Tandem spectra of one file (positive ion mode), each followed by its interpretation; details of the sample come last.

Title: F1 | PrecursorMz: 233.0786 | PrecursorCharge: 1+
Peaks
1) 233.0788 : 100 <C11H14NaO4+ (precursor)>
2) 151.0756 : 28 <C9H11O2+>
3) 123.0807 : 13 <C8H11O+>
4) 183.1018 : 5
5) 105.0701 : 3 <C8H9+>
6) 133.0649 : 2 <C9H9O+>
7) 95.0855 : 2 <C7H11+>
8) 215.1278 : 1
-> Likely formula C11H14O4 ([M+Na]+, ion C11H14NaO4+). It comes off at 5.7 min.
Structure candidates for C11H14O4 [M+Na]+, most likely first: 0.16 COc1ccc(CCC(=O)O)cc1OC; 0.84 other

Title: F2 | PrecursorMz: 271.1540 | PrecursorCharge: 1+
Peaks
1) 207.1383 : 100 <C13H19O2+>
2) 253.1438 : 91 <C14H21O4+>
3) 225.1489 : 88 <C13H21O3+>
4) 99.0806 : 56 <C6H11O+>
5) 149.0964 : 54 <C10H13O+>
6) 189.1276 : 51 <C13H17O+>
7) 165.1277 : 41 <C11H17O+>
8) 109.0650 : 32 <C7H9O+>
9) 109.1013 : 25 <C8H13+>
10) 123.0806 : 25 <C8H11O+>
11) 111.0443 : 21 <C6H7O2+>
12) 167.1068 : 14 <C10H15O2+>
13) 139.1121 : 13 <C9H15O+>
14) 129.0912 : 13 <C7H13O2+>
-> The ion is C14H23O5+. It comes off at 5.7 min.

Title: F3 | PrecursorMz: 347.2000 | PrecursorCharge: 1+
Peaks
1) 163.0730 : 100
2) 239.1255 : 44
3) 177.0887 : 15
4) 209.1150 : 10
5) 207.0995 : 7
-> Unknown. It comes off at 5.8 min.

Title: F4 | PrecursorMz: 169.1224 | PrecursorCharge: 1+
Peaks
1) 123.1169 : 100
2) 83.0857 : 64 <C6H11+>
3) 81.0701 : 19 <C6H9+>
4) 141.1275 : 14 <C9H17O+>
5) 95.0856 : 4
-> The ion is C10H17O2+. It comes off at 6.0 min.

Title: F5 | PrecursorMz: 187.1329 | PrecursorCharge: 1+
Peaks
1) 123.1169 : 100
2) 141.1275 : 44 <C9H17O+>
3) 83.0858 : 32 <C6H11+>
4) 169.1225 : 7 <C10H17O2+>
5) 81.0701 : 6 <C6H9+>
-> The ion is C10H19O3+. It comes off at 6.0 min.

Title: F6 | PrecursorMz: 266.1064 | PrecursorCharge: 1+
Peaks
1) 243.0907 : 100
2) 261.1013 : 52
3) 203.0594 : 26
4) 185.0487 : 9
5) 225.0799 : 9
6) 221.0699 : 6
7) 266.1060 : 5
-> Unassigned. It comes off at 6.0 min.

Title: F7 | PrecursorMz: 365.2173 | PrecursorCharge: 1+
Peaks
1) 99.0442 : 100 <C5H7O2+>
2) 99.0806 : 25 <C6H11O+>
3) 89.0599 : 21 <C4H9O2+>
4) 81.0702 : 12 <C6H9+>
5) 143.1069 : 9 <C8H15O2+>
6) 87.0443 : 9 <C4H7O2+>
7) 215.1281 : 8 <C11H19O4+>
8) 133.0860 : 8 <C6H13O3+>
9) 117.0549 : 5 <C5H9O3+>
10) 187.1331 : 4 <C10H19O3+>
11) 83.0858 : 3
12) 303.1811 : 3
-> Best ion formula, uncertain: C17H33O8+. It comes off at 6.0 min.

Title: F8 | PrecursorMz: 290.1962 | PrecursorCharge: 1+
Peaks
1) 255.1591 : 100 <C14H23O4+>
2) 219.1382 : 32 <C14H19O2+>
3) 191.1431 : 22 <C13H19O+>
4) 197.1173 : 19 <C11H17O3+>
5) 127.0754 : 15 <C7H11O2+>
6) 209.1537 : 14 <C13H21O2+>
7) 237.1485 : 13 <C14H21O3+>
8) 113.0597 : 9 <C6H9O2+>
9) 163.1482 : 8 <C12H19+>
10) 111.0805 : 6 <C7H11O+>
11) 151.1118 : 6
12) 227.1644 : 5 <C13H23O3+>
13) 123.1169 : 5
14) 173.1326 : 5 <C13H17+>
-> Likely formula C14H24O5 ([M+NH4]+, ion C14H28NO5+). It comes off at 6.1 min.

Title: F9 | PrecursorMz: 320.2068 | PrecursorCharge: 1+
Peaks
1) 199.1331 : 100 <C11H19O3+>
2) 257.1750 : 39 <C14H25O4+>
3) 197.1538 : 25 <C12H21O2+>
4) 121.1013 : 12
5) 171.1384 : 11 <C10H19O2+>
6) 207.1383 : 10 <C13H19O2+>
7) 123.0806 : 10 <C8H11O+>
8) 253.1435 : 10 <C14H21O4+>
9) 243.1590 : 9 <C13H23O4+>
10) 139.1117 : 8 <C9H15O+>
11) 189.1276 : 8 <C13H17O+>
12) 167.1068 : 7 <C10H15O2+>
13) 141.0912 : 6 <C8H13O2+>
14) 267.1591 : 6 <C15H23O4+>
-> Likely formula C15H26O6 ([M+NH4]+, ion C15H30NO6+). It comes off at 6.2 min.

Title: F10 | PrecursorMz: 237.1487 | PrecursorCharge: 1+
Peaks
1) 127.0755 : 100
2) 191.1432 : 90 <C13H19O+>
3) 219.1383 : 88 <C14H19O2+>
4) 81.0701 : 70 <C6H9+>
5) 109.0649 : 61 <C7H9O+>
6) 173.1327 : 55 <C13H17+>
7) 111.0806 : 49 <C7H11O+>
8) 135.1169 : 42
9) 107.0857 : 35 <C8H11+>
10) 121.1013 : 31
11) 135.0806 : 26 <C9H11O+>
12) 113.0598 : 23
13) 163.1484 : 23 <C12H19+>
14) 201.1275 : 22 <C14H17O+>
-> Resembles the [M+H]+ spectrum of Terrecyclic Acid (C=C1C(=O)CC2C3CCC(C(=O)O)C12CC3(C)C, m/z 249.1485); the precursor differs by -C. 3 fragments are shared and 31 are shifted. Likely C14H20O3, observed as [M+H]+. The link is tentative. It comes off at 6.3 min.

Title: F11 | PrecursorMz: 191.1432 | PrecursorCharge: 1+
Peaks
1) 191.1435 : 100 <C13H19O+ (precursor)>
2) 173.1330 : 34 <C13H17+>
3) 107.0858 : 27 <C8H11+>
4) 121.1015 : 26
5) 135.0806 : 26 <C9H11O+>
6) 133.1014 : 24 <C10H13+>
7) 135.1169 : 21
8) 163.1481 : 19 <C12H19+>
9) 131.0859 : 18 <C10H11+>
10) 149.0966 : 17 <C10H13O+>
11) 145.1014 : 16 <C11H13+>
12) 119.0856 : 8 <C9H11+>
13) 93.0699 : 8 <C7H9+>
14) 149.1328 : 7 <C11H17+>
-> The ion is C13H19O+. May be an in-source fragment of F10. It comes off at 6.3 min.

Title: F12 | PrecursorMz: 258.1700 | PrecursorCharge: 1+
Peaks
1) 113.0598 : 100 <C6H9O2+>
2) 111.0806 : 56 <C7H11O+>
3) 223.1333 : 43 <C13H19O3+>
4) 241.1436 : 31 <C13H21O4+>
5) 195.1383 : 12 <C12H19O2+>
6) 177.1275 : 10 <C12H17O+>
7) 205.1227 : 9 <C13H17O2+>
8) 258.1692 : 6 <C13H24NO4+ (precursor)>
9) 121.1014 : 4
-> The ion is C13H24NO4+. Class: Lactones. It comes off at 6.4 min.

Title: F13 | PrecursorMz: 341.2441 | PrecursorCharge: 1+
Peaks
1) 295.2379 : 100 <C17H31N2O2+>
2) 261.1852 : 70 <C17H25O2+>
3) 295.1508 : 58
4) 278.2120 : 52 <C17H28NO2+>
5) 149.0966 : 25 <C10H13O+>
6) 287.1638 : 25
7) 260.2010 : 22 <C17H26NO+>
8) 305.1748 : 21
9) 243.1754 : 21 <C17H23O+>
10) 225.1638 : 21 <C17H21+>
11) 259.1701 : 15 <C17H23O2+>
12) 277.1801 : 15 <C17H25O3+>
13) 177.0911 : 13 <C11H13O2+>
14) 145.1017 : 13 <C11H13+>
-> The ion is C18H33N2O4+. It comes off at 6.4 min.

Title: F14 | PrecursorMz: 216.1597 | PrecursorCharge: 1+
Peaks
1) 184.1335 : 100 <C10H18NO2+>
2) 121.1013 : 39
3) 139.1119 : 34 <C9H15O+>
4) 138.1279 : 13 <C9H16N+>
5) 149.0963 : 11 <C10H13O+>
6) 156.1385 : 9 <C9H18NO+>
7) 93.0700 : 9 <C7H9+>
8) 81.0701 : 8 <C6H9+>
9) 97.1013 : 6 <C7H13+>
10) 166.1228 : 6 <C10H16NO+>
11) 111.1170 : 5 <C8H15+>
12) 97.0649 : 4 <C6H9O+>
13) 131.0856 : 4 <C10H11+>
14) 95.0856 : 4 <C7H11+>
-> Likely formula C11H21NO3 ([M+H]+, ion C11H22NO3+). Class: Fatty Acyls. It comes off at 6.5 min.

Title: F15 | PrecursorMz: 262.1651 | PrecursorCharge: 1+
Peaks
1) 181.0862 : 100 <C10H13O3+>
2) 111.0806 : 36 <C7H11O+>
3) 153.0912 : 30 <C9H13O2+>
4) 213.1124 : 23 <C11H17O4+>
5) 125.0962 : 3
-> The ion is C12H24NO5+. It comes off at 6.6 min.

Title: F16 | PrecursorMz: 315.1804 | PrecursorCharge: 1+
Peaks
1) 255.1593 : 100 <C14H23O4+>
2) 197.1175 : 18 <C11H17O3+>
3) 137.0962 : 17 <C9H13O+>
4) 195.1383 : 9 <C12H19O2+>
5) 135.1171 : 9
6) 315.1809 : 8 <C16H27O6+ (precursor)>
7) 205.1227 : 7 <C13H17O2+>
8) 177.1279 : 7 <C12H17O+>
9) 155.0704 : 6 <C8H11O3+>
10) 165.0914 : 6 <C10H13O2+>
11) 127.0755 : 6 <C7H11O2+>
12) 159.1173 : 5 <C12H15+>
13) 141.0911 : 5 <C8H13O2+>
14) 237.1492 : 4 <C14H21O3+>
-> The ion is C16H27O6+. It comes off at 6.7 min.

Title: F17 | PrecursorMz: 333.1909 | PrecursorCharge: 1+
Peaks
1) 255.1593 : 100 <C14H23O4+>
2) 197.1174 : 18 <C11H17O3+>
3) 137.0962 : 16 <C9H13O+>
4) 195.1381 : 9 <C12H19O2+>
5) 135.1169 : 8
6) 315.1807 : 8 <C16H27O6+>
7) 155.0703 : 6 <C8H11O3+>
8) 165.0912 : 6 <C10H13O2+>
9) 127.0755 : 6 <C7H11O2+>
10) 205.1229 : 6 <C13H17O2+>
11) 177.1275 : 5 <C12H17O+>
12) 297.1699 : 4
13) 141.0913 : 3
14) 159.1170 : 3
-> Likely formula C16H28O7 ([M+H]+, ion C16H29O7+). It comes off at 6.7 min.

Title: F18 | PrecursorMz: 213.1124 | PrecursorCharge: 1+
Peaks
1) 111.0806 : 100 <C7H11O+>
2) 153.0912 : 67 <C9H13O2+>
3) 181.0862 : 31 <C10H13O3+>
4) 107.0857 : 11 <C8H11+>
5) 125.0963 : 10 <C8H13O+>
6) 135.1170 : 10
7) 135.0806 : 8 <C9H11O+>
8) 93.0700 : 7 <C7H9+>
9) 109.1013 : 7 <C8H13+>
10) 195.1384 : 6
11) 137.0962 : 5 <C9H13O+>
12) 111.0443 : 5 <C6H7O2+>
13) 177.1276 : 5
14) 99.0442 : 4 <C5H7O2+>
-> The ion is C11H17O4+. It comes off at 6.8 min.

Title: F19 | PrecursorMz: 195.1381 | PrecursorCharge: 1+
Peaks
1) 135.1169 : 100
2) 121.1014 : 76
3) 137.0964 : 67 <C9H13O+>
4) 93.0700 : 52 <C7H9+>
5) 177.1278 : 51 <C12H17O+>
6) 135.0808 : 44 <C9H11O+>
7) 195.1386 : 43 <C12H19O2+ (precursor)>
8) 107.0856 : 40 <C8H11+>
9) 149.1326 : 39 <C11H17+>
10) 81.0701 : 36 <C6H9+>
11) 119.0856 : 27 <C9H11+>
12) 95.0856 : 22 <C7H11+>
13) 159.1172 : 20 <C12H15+>
14) 89.0598 : 19
-> The ion is C12H19O2+. It comes off at 6.8 min.

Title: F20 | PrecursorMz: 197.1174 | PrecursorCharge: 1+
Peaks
1) 197.1172 : 100 <C11H17O3+ (precursor)>
2) 109.1014 : 96 <C8H13+>
3) 169.1225 : 81 <C10H17O2+>
4) 179.1069 : 67 <C11H15O2+>
5) 137.0963 : 59 <C9H13O+>
6) 111.0807 : 53 <C7H11O+>
7) 119.0857 : 50 <C9H11+>
8) 133.1012 : 40 <C10H13+>
9) 151.1115 : 34
10) 161.0966 : 32 <C11H13O+>
11) 127.1119 : 30 <C8H15O+>
12) 81.0700 : 29 <C6H9+>
13) 137.0600 : 26 <C8H9O2+>
14) 107.0856 : 23 <C8H11+>
-> The ion is C11H17O3+. It comes off at 6.8 min.

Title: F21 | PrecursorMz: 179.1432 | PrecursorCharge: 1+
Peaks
1) 121.1013 : 100
2) 161.1327 : 36 <C12H17+>
3) 109.1013 : 31 <C8H13+>
4) 179.1432 : 30 <C12H19O+ (precursor)>
5) 119.0857 : 20 <C9H11+>
6) 95.0856 : 16 <C7H11+>
7) 107.0856 : 14 <C8H11+>
8) 137.0963 : 14 <C9H13O+>
9) 123.0806 : 11 <C8H11O+>
10) 105.0700 : 9 <C8H9+>
11) 93.0700 : 8 <C7H9+>
12) 123.1169 : 8
13) 81.0701 : 7 <C6H9+>
14) 151.1483 : 7 <C11H19+>
-> The ion is C12H19O+. It comes off at 7.0 min.

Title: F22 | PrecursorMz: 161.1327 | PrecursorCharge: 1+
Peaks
1) 161.1327 : 100 <C12H17+ (precursor)>
2) 119.0857 : 48 <C9H11+>
3) 133.1013 : 24 <C10H13+>
4) 105.0701 : 20 <C8H9+>
5) 138.0342 : 9
6) 91.0543 : 5 <C7H7+>
-> The ion is C12H17+. Possibly an in-source product of F21. It comes off at 7.0 min.

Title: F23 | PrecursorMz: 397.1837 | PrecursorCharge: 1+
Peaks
1) 379.1733 : 100 <C18H28NaO7+>
2) 397.1838 : 73 <C18H30NaO8+ (precursor)>
3) 351.1784 : 30 <C17H28NaO6+>
4) 225.1101 : 6 <C10H18NaO4+>
5) 195.0629 : 3
6) 335.1845 : 3
-> The ion is C18H30NaO8+. It comes off at 7.1 min.

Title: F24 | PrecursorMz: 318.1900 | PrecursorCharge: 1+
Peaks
1) 255.1593 : 100 <C14H23O4+>
2) 241.1437 : 88 <C13H21O4+>
3) 301.1644 : 40 <C15H25O6+>
4) 195.1382 : 39 <C12H19O2+>
5) 137.0962 : 30 <C9H13O+>
6) 183.1016 : 11 <C10H15O3+>
7) 135.1171 : 8
8) 177.1277 : 7 <C12H17O+>
9) 213.1486 : 7 <C12H21O3+>
10) 113.0597 : 6 <C6H9O2+>
11) 205.1229 : 5 <C13H17O2+>
12) 141.0912 : 5 <C8H13O2+>
13) 283.1544 : 5 <C15H23O5+>
14) 141.0547 : 4 <C7H9O3+>
-> Likely formula C15H24O6 ([M+NH4]+, ion C15H28NO6+). It comes off at 7.1 min.

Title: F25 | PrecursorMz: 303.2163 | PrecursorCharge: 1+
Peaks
1) 123.1170 : 100
2) 141.1275 : 49 <C9H17O+>
3) 169.1225 : 32 <C10H17O2+>
4) 83.0858 : 18 <C6H11+>
5) 141.0912 : 9 <C8H13O2+>
6) 81.0701 : 8 <C6H9+>
7) 285.2065 : 5 <C16H29O4+>
8) 109.0650 : 3
-> Likely formula C16H30O5 ([M+H]+, ion C16H31O5+). It comes off at 7.2 min.

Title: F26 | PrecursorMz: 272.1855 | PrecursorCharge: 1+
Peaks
1) 127.0755 : 100 <C7H11O2+>
2) 255.1593 : 58 <C14H23O4+>
3) 125.0963 : 46 <C8H13O+>
4) 237.1488 : 38 <C14H21O3+>
5) 113.0598 : 25 <C6H9O2+>
6) 219.1383 : 25 <C14H19O2+>
7) 191.1433 : 22 <C13H19O+>
8) 209.1539 : 21 <C13H21O2+>
9) 111.0805 : 18 <C7H11O+>
10) 99.0805 : 18 <C6H11O+>
11) 111.0442 : 14 <C6H7O2+>
12) 135.1169 : 10
13) 83.0858 : 8 <C6H11+>
14) 173.1326 : 7 <C13H17+>
-> Likely formula C14H22O4 ([M+NH4]+, ion C14H26NO4+). It comes off at 7.2 min.

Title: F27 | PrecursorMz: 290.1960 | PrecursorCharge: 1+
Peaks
1) 209.1539 : 100 <C13H21O2+>
2) 255.1592 : 91 <C14H23O4+>
3) 237.1487 : 64 <C14H21O3+>
4) 151.1119 : 20
5) 153.0911 : 20 <C9H13O2+>
6) 227.1645 : 15 <C13H23O3+>
7) 219.1383 : 14 <C14H19O2+>
8) 191.1432 : 14 <C13H19O+>
9) 163.1119 : 12 <C11H15O+>
10) 107.0856 : 10 <C8H11+>
11) 163.1482 : 9 <C12H19+>
12) 273.1696 : 8 <C14H25O5+>
13) 241.1074 : 7
14) 213.1120 : 6 <C11H17O4+>
-> Likely formula C14H24O5 ([M+NH4]+, ion C14H28NO5+). It comes off at 7.2 min.

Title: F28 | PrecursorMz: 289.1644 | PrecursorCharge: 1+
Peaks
1) 99.0805 : 100 <C6H11O+>
2) 271.1541 : 96 <C14H23O5+>
3) 185.1174 : 66 <C10H17O3+>
4) 87.0442 : 49 <C4H7O2+>
5) 81.0701 : 36 <C6H9+>
6) 83.0857 : 8 <C6H11+>
7) 117.0547 : 7 <C5H9O3+>
8) 79.0545 : 6 <C6H7+>
9) 169.1224 : 5 <C10H17O2+>
10) 129.0911 : 4
11) 105.0547 : 3
-> Likely formula C14H24O6 ([M+H]+, ion C14H25O6+). Class: Carboxylic acids and derivatives. It comes off at 7.3 min.

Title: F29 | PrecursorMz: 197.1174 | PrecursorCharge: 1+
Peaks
1) 109.1013 : 100 <C8H13+>
2) 169.1225 : 89 <C10H17O2+>
3) 197.1171 : 68 <C11H17O3+ (precursor)>
4) 151.1120 : 60
5) 111.0806 : 52 <C7H11O+>
6) 179.1067 : 38 <C11H15O2+>
7) 127.1121 : 30 <C8H15O+>
8) 137.0961 : 28 <C9H13O+>
9) 133.1015 : 22 <C10H13+>
10) 161.0962 : 22 <C11H13O+>
11) 107.0858 : 20 <C8H11+>
12) 135.1175 : 18
13) 123.1169 : 17
14) 93.0699 : 13 <C7H9+>
-> The ion is C11H17O3+. It comes off at 7.3 min.

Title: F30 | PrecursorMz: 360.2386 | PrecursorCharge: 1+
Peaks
1) 289.1797 : 100 <C18H25O3+>
2) 307.1902 : 73 <C18H27O4+>
3) 261.1850 : 41 <C17H25O2+>
4) 279.1954 : 22 <C17H27O3+>
5) 325.2009 : 12 <C18H29O5+>
6) 271.1692 : 9 <C18H23O2+>
7) 179.1068 : 8 <C11H15O2+>
8) 129.0910 : 5 <C7H13O2+>
9) 83.0857 : 5 <C6H11+>
10) 243.1745 : 5 <C17H23O+>
11) 151.1118 : 4
12) 205.1224 : 4
13) 233.1901 : 4
-> The ion is C18H34NO6+. It comes off at 7.4 min.

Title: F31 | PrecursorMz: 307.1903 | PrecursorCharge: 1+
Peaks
1) 289.1798 : 100 <C18H25O3+>
2) 261.1850 : 81 <C17H25O2+>
3) 279.1954 : 33 <C17H27O3+>
4) 271.1693 : 17 <C18H23O2+>
5) 205.1225 : 17 <C13H17O2+>
6) 233.1902 : 17 <C16H25O+>
7) 243.1744 : 14 <C17H23O+>
8) 219.1382 : 13 <C14H19O2+>
9) 83.0857 : 12
10) 307.1900 : 11 <C18H27O4+ (precursor)>
11) 177.1275 : 10 <C12H17O+>
12) 205.0863 : 9
13) 177.0912 : 8 <C11H13O2+>
14) 137.0962 : 7 <C9H13O+>
-> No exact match. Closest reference: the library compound, CC(C(=O)O)=C1CCC2(C)CCC(=O)C(C)C2C1=O ([M+H]+ 265.1434), shifted by +42.0470 (+C3H6). 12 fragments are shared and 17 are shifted. Formula C18H26O4, [M+H]+. The scaffold is a hypothesis. Possibly an in-source product of F30. It comes off at 7.4 min.

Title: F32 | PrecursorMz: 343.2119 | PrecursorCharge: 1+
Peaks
1) 289.1797 : 100 <C18H25O3+>
2) 261.1850 : 54 <C17H25O2+>
3) 307.1901 : 37 <C18H27O4+>
4) 279.1954 : 27 <C17H27O3+>
5) 271.1692 : 12 <C18H23O2+>
6) 83.0857 : 10 <C6H11+>
7) 179.1068 : 9 <C11H15O2+>
8) 243.1745 : 7 <C17H23O+>
9) 205.1225 : 7
10) 233.1901 : 7 <C16H25O+>
11) 129.0910 : 7 <C7H13O2+>
12) 151.1119 : 6
13) 219.1382 : 5
14) 205.0864 : 4
-> The ion is C18H31O6+. It comes off at 7.5 min.

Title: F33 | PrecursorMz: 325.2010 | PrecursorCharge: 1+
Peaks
1) 289.1799 : 100 <C18H25O3+>
2) 261.1851 : 77 <C17H25O2+>
3) 279.1956 : 36 <C17H27O3+>
4) 307.1902 : 20 <C18H27O4+>
5) 271.1694 : 15 <C18H23O2+>
6) 83.0858 : 13 <C6H11+>
7) 233.1903 : 13 <C16H25O+>
8) 205.1226 : 11 <C13H17O2+>
9) 243.1746 : 10 <C17H23O+>
10) 219.1384 : 10 <C14H19O2+>
11) 179.1069 : 8 <C11H15O2+>
12) 151.1120 : 8
13) 129.0911 : 7 <C7H13O2+>
14) 177.1275 : 7 <C12H17O+>
-> The ion is C18H29O5+. It comes off at 7.5 min.

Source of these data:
Source given for the study: environmental samples
Instrument: Q Exactive
Study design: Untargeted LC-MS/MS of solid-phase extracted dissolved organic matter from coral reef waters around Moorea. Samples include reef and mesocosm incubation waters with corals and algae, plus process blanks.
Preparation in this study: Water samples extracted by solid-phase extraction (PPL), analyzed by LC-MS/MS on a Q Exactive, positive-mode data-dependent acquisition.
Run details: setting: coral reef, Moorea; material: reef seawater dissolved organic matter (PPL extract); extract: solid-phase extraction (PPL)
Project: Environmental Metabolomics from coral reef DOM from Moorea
